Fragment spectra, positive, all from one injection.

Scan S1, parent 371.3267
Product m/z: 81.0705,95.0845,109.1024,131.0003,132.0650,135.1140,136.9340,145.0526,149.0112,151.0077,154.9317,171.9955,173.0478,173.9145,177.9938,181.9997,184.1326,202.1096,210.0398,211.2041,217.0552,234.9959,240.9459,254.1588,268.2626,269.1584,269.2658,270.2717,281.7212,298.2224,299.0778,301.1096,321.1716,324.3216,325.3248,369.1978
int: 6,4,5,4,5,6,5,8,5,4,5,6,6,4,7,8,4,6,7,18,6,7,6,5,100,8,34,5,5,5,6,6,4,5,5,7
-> Composition C21H43N2O3+; not identified further. Confidence 0.95. Retention time: 365 s.
Assigned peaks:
m/z 268.2626 C17H34NO+
m/z 211.2041 C14H27O+
m/z 184.1326 C10H18NO2+
m/z 132.0650 C5H10NO3+
m/z 95.0845 C7H11+
m/z 81.0705 C6H9+

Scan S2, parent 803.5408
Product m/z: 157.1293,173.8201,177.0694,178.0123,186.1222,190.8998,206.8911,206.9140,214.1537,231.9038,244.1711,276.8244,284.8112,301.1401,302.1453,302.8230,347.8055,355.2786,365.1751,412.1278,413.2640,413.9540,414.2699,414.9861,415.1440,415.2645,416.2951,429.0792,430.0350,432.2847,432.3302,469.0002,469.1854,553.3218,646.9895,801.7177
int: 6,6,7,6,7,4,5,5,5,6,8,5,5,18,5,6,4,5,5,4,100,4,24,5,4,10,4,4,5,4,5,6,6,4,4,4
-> Composition C48H76NaO8+; not identified further. Class: Steroids and steroid derivatives. Confidence 0.95. Retention time: 590 s.
Assigned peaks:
m/z 365.1751 C23H25O4+
m/z 355.2786 C19H40NaO4+
m/z 177.0694 C14H9+

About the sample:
Organism or sample type: Pseudomonas aeruginosa
Mass spectrometer: maXis
Preparation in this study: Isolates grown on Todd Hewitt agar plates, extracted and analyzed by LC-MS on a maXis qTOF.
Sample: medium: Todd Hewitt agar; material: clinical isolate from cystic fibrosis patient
Project: CF Strains Todd Hewitt Agar
Tags: Cystic fibrosis, bacterial isolates
MassIVE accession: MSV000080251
